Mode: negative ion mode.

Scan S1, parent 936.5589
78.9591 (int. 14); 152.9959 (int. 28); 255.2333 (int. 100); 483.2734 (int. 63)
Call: Unknown. Collision energy 27.5.

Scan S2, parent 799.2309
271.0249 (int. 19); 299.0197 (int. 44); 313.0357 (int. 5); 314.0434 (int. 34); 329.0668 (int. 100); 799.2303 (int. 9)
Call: C35H43O21-; most likely C35H44O21 as [M-H]-. No structure assigned. Collision energy 27.5.
Assigned peaks: m/z 313.0357 C16H9O7-; m/z 314.0434 C16H10O7-•; m/z 329.0668 C17H13O7-; m/z 799.2303 precursor
Possible structures for C35H44O21 [M-H]- (probability): COc1ccc(-c2oc3cc(OC4OC(COC5OC(C)C(O)C(O)C5O)C(O)C(O)C4OC4OC(CO)C(O)C(O)C4O)cc(O)c3c(=O)c2OC)cc1O: 0.26; COc1ccc(-c2oc3cc(OC4OC(COOC5OC(C)C(O)C(O)C5OC5OC(C)C(O)C(O)C5O)C(O)C(O)C4O)cc(O)c3c(=O)c2OC)cc1O: 0.06; COc1cc(-c2cc(=O)c3c(O)cc(OC4OC(COC5OC(C)C(O)C(O)C5O)C(O)C(O)C4OC4OC(CO)C(O)C(O)C4O)cc3o2)cc(OC)c1O (in silico): 0.04; something else: 0.64

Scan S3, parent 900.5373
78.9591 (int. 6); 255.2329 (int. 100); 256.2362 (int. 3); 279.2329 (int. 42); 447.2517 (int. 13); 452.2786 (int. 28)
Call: Unknown. Collision energy 27.5.

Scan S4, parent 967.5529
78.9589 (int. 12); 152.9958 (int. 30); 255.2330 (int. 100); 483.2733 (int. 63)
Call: Ion formula C44H89O18P2-; adduct and structure open. Collision energy 27.5.
Assigned peaks: m/z 78.9589 O3P-; m/z 152.9958 C3H6O5P-; m/z 255.2330 C16H31O2-

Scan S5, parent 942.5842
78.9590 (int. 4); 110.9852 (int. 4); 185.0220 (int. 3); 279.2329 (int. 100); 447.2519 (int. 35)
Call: Not annotated. Collision energy 27.5.

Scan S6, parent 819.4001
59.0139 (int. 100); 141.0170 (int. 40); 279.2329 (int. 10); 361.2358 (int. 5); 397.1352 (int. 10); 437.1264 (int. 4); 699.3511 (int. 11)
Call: Not annotated. Collision energy 27.5.

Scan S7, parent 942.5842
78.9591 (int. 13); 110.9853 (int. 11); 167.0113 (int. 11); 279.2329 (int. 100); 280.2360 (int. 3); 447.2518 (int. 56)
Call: Unassigned. Collision energy 27.5.

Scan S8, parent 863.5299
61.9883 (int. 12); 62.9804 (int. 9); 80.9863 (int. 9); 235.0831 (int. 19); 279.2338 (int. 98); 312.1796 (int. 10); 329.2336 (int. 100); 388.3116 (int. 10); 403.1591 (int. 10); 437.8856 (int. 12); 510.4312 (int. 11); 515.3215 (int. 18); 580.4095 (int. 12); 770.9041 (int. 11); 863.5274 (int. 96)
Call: No confident match or formula. Collision energy 27.5.

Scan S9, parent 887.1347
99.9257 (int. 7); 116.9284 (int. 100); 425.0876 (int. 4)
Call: No annotation. Collision energy 27.5.

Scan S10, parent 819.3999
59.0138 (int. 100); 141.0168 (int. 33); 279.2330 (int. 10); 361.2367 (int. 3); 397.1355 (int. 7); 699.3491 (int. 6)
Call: No annotation. Collision energy 27.5.

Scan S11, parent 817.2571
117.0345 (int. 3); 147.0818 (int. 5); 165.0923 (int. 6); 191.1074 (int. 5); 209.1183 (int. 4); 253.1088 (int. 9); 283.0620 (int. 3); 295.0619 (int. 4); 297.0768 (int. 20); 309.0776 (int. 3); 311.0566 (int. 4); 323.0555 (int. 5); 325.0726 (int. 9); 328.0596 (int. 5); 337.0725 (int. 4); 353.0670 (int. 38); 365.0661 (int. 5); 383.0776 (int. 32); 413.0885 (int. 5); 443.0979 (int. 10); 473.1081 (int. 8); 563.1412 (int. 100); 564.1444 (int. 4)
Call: No confident match or formula. Collision energy 27.5.

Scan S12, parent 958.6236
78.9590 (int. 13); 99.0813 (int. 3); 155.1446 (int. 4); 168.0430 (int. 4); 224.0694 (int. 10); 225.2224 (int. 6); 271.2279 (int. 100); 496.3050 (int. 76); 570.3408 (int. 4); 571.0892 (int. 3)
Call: Unassigned. Collision energy 27.5.

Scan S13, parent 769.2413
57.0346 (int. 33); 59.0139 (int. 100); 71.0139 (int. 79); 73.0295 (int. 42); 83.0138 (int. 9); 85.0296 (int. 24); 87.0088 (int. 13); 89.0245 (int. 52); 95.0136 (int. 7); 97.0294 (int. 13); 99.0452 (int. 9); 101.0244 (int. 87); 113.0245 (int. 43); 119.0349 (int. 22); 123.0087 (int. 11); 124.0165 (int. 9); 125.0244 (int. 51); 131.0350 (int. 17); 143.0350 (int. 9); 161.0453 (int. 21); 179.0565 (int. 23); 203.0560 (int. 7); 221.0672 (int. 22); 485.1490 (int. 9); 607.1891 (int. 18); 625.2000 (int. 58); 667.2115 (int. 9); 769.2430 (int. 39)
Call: C31H45O22-; most likely C31H46O22 as [M-H]-. No structure assigned. Collision energy 27.5.
Assigned peaks: m/z 57.0346 C3H5O-; m/z 59.0139 C2H3O2-; m/z 71.0139 C3H3O2-; m/z 73.0295 C3H5O2-; m/z 83.0138 C4H3O2-; m/z 85.0296 C4H5O2-; m/z 87.0088 C3H3O3-; m/z 89.0245 C3H5O3-; m/z 95.0136 C5H3O2-; m/z 97.0294 C5H5O2-; m/z 99.0452 C5H7O2-; m/z 101.0244 C4H5O3-; m/z 113.0245 C5H5O3-; m/z 119.0349 C4H7O4-; m/z 125.0244 C6H5O3-; m/z 131.0350 C5H7O4-; m/z 143.0350 C6H7O4-; m/z 161.0453 C6H9O5-; m/z 179.0565 C6H11O6-; m/z 203.0560 C8H11O6-; m/z 221.0672 C8H13O7-; m/z 485.1490 C18H29O15-; m/z 607.1891 C25H35O17-; m/z 625.2000 C25H37O18-; m/z 769.2430 precursor

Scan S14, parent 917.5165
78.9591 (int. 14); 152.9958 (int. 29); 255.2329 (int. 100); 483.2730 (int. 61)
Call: Unknown. Collision energy 27.5.

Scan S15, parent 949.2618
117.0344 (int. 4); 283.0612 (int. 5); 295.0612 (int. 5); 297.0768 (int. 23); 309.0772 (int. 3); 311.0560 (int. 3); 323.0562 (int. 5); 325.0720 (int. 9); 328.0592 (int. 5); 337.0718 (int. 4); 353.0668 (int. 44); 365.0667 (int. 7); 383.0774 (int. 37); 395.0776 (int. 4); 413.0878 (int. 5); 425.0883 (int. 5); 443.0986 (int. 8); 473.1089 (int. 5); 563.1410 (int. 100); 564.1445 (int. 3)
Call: Ion formula C43H49O24-; adduct and structure open. Collision energy 27.5.
Assigned peaks: m/z 283.0612 C16H11O5-; m/z 295.0612 C17H11O5-; m/z 297.0768 C17H13O5-; m/z 323.0562 C18H11O6-; m/z 325.0720 C18H13O6-; m/z 337.0718 C19H13O6-; m/z 353.0668 C19H13O7-; m/z 365.0667 C20H13O7-; m/z 383.0774 C20H15O8-; m/z 413.0878 C21H17O9-; m/z 425.0883 C22H17O9-; m/z 443.0986 C22H19O10-; m/z 473.1089 C23H21O11-; m/z 563.1410 C26H27O14-

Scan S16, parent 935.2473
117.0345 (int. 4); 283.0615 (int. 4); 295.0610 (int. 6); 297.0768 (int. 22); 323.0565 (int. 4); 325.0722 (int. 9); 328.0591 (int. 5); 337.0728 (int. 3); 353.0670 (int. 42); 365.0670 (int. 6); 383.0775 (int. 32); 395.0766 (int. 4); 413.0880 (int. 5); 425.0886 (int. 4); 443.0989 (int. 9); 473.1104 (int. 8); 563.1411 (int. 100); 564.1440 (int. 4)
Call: Ion formula C42H47O24-; adduct and structure open. Collision energy 27.5.
Assigned peaks: m/z 295.0610 C17H11O5-; m/z 297.0768 C17H13O5-; m/z 323.0565 C18H11O6-; m/z 325.0722 C18H13O6-; m/z 353.0670 C19H13O7-; m/z 365.0670 C20H13O7-; m/z 383.0775 C20H15O8-; m/z 413.0880 C21H17O9-; m/z 425.0886 C22H17O9-; m/z 443.0989 C22H19O10-; m/z 563.1411 C26H27O14-

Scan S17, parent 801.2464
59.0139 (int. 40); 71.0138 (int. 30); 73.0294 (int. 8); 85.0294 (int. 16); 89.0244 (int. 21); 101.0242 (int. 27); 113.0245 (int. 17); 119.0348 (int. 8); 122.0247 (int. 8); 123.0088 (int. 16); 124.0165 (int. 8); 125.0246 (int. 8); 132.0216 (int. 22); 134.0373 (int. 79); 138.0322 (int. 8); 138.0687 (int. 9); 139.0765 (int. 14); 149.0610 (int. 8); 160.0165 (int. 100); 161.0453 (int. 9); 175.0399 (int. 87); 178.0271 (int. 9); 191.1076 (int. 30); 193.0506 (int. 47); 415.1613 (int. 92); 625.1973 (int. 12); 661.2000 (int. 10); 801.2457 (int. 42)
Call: C35H45O21-; most likely C35H46O21 as [M-H]-. No structure assigned. Collision energy 27.5.
Assigned peaks: m/z 59.0139 C2H3O2-; m/z 71.0138 C3H3O2-; m/z 73.0294 C3H5O2-; m/z 85.0294 C4H5O2-; m/z 89.0244 C3H5O3-; m/z 101.0242 C4H5O3-; m/z 113.0245 C5H5O3-; m/z 119.0348 C4H7O4-; m/z 125.0246 C6H5O3-; m/z 134.0373 C8H6O2-•; m/z 139.0765 C8H11O2-; m/z 149.0610 C9H9O2-; m/z 161.0453 C6H9O5-; m/z 175.0399 C10H7O3-; m/z 191.1076 C12H15O2-; m/z 193.0506 C10H9O4-; m/z 415.1613 C19H27O10-; m/z 625.1973 C25H37O18-; m/z 661.2000 C28H37O18-; m/z 801.2457 precursor

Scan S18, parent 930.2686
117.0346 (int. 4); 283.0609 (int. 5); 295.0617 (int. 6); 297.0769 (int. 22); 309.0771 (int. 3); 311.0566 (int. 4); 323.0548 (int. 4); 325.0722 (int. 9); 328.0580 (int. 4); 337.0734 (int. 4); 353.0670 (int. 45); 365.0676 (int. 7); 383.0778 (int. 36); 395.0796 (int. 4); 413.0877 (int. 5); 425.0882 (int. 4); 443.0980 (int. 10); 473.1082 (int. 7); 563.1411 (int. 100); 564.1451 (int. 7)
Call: No annotation. Collision energy 27.5.

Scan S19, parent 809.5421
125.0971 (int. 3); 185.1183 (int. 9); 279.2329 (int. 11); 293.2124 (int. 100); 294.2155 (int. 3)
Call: No annotation. Collision energy 27.5.

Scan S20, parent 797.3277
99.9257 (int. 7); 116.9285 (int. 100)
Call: Unassigned. Collision energy 27.5.

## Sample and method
Source given for the study: Triticum aestivum
Acquired on: Q Exactive
Title: Reference metabolome of Triticum aestivum, several tissues, redundant spectra removed
